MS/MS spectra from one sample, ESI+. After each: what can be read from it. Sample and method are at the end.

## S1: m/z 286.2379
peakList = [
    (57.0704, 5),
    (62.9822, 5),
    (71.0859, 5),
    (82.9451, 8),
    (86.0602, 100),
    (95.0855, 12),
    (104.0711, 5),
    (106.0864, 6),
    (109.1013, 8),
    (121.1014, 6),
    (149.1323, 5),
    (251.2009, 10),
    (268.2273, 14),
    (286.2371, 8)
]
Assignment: Composition C16H32NO3+; not identified further. Retention time: 5.0 min.
Peak formulas, by exact mass: 57.0704: C4H9+; 71.0859: C5H11+; 86.0602: C4H8NO+; 95.0855: C7H11+; 104.0711: C4H10NO2+; 106.0864: C4H12NO2+; 109.1013: C8H13+; 121.1014: C9H13+; 149.1323: C11H17+; 251.2009: C16H27O2+; 268.2273: C16H30NO2+; 286.2371: precursor

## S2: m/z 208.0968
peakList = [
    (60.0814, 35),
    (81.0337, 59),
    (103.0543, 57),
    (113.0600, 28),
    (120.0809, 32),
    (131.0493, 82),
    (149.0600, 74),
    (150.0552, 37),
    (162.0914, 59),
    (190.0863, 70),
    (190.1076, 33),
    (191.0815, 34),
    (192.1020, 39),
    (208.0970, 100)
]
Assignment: Composition C11H14NO3+; not identified further. Retention time: 0.6 min.
Peak formulas, by exact mass: 60.0814: C3H10N+; 81.0337: C5H5O+; 103.0543: C8H7+; 113.0600: C6H9O2+; 120.0809: C8H10N+; 131.0493: C9H7O+; 149.0600: C9H9O2+; 150.0552: C8H8NO2+; 162.0914: C10H12NO+; 190.0863: C11H12NO2+; 208.0970: precursor

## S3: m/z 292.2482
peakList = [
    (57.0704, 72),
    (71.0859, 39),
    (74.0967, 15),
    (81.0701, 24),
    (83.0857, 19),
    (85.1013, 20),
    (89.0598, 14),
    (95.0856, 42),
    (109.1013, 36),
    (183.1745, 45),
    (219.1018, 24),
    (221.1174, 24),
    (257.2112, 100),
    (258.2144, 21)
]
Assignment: Composition C15H34NO4+; not identified further. Class: Glycerolipids. Retention time: 5.2 min.
Peak formulas, by exact mass: 57.0704: C4H9+; 71.0859: C5H11+; 81.0701: C6H9+; 83.0857: C6H11+; 85.1013: C6H13+; 95.0856: C7H11+; 109.1013: C8H13+; 183.1745: C12H23O+; 257.2112: C15H29O3+

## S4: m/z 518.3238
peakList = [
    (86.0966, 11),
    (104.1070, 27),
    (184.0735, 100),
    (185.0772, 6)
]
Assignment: LPC 18:3, C26H48NO7P, [M+H]+; lysophosphatidylcholine by its class-specific fragments. The chain is known only by its carbons and double bonds. Retention time: 4.6 min.
Peak formulas, by exact mass: 86.0966: C5H12N+; 104.1070: C5H14NO+; 184.0735: C5H15NO4P+

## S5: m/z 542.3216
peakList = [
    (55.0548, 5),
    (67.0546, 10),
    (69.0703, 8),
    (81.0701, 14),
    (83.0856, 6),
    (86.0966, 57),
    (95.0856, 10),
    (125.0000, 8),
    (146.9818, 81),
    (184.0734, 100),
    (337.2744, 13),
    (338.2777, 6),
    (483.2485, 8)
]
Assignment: Composition C26H50NNaO7P+; not identified further. Class: Glycerophospholipids. Retention time: 4.8 min.
Peak formulas, by exact mass: 55.0548: C4H7+; 67.0546: C5H7+; 69.0703: C5H9+; 81.0701: C6H9+; 83.0856: C6H11+; 86.0966: C5H12N+; 95.0856: C7H11+; 146.9818: C2H5NaO4P+; 337.2744: C21H37O3+; 483.2485: C23H41NaO7P+

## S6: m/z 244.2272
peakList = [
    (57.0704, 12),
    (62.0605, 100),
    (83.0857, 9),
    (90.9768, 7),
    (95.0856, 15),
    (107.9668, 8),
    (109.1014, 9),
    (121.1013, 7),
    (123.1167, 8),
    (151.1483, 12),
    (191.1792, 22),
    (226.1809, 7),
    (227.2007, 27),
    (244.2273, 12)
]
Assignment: Fragments are those of a N-acylethanolamine. Mass fits NAE 12:0, C14H29NO2, as [M+H]+. Retention time: 4.7 min.
Peak formulas, by exact mass: 57.0704: C4H9+; 62.0605: C2H8NO+; 83.0857: C6H11+; 95.0856: C7H11+; 109.1014: C8H13+; 121.1013: C9H13+; 123.1167: C9H15+; 151.1483: C11H19+; 191.1792: C14H23+; 227.2007: C14H27O2+; 244.2273: precursor

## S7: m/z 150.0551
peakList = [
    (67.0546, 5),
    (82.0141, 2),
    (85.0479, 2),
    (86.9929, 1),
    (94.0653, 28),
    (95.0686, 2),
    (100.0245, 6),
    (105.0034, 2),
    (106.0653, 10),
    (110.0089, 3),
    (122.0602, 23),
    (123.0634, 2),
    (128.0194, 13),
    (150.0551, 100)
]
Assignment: Composition C8H8NO2+; not identified further. Retention time: 0.4 min.
Chance of each structure for C8H9NO3 [M+H-H2O]+: Pyridoxal, Cc1ncc(CO)c(C=O)c1O 0.22; none of these 0.78
Peak formulas, by exact mass: 67.0546: C5H7+; 94.0653: C6H8N+; 106.0653: C7H8N+; 122.0602: C7H8NO+; 150.0551: precursor

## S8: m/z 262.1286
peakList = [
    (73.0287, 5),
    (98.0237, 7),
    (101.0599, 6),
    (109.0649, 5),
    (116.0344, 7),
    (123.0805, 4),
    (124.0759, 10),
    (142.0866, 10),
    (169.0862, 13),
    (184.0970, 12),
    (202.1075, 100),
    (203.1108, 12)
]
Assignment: Ion C11H20NO6+, likely [M+H]+ of C11H19NO6; structure open. Class: Carboxylic acids and derivatives. Retention time: 1.4 min.
Chance of each structure for C11H19NO6 [M+H]+: CC(=O)OCC(C)(C)C(O)C(=O)NCCC(=O)O (in silico) 0.12; CC(=O)OC(=O)CCNC(=O)C(O)C(C)(C)CO 0.05; none of these 0.83
Peak formulas, by exact mass: 73.0287: C3H5O2+; 98.0237: C4H4NO2+; 101.0599: C5H9O2+; 109.0649: C7H9O+; 116.0344: C4H6NO3+; 123.0805: C8H11O+; 124.0759: C7H10NO+; 142.0866: C7H12NO2+; 169.0862: C9H13O3+; 184.0970: C9H14NO3+; 202.1075: C9H16NO4+

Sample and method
Organism: Homo sapiens
Mass spectrometer: Q Exactive
Material: human milk
Accession: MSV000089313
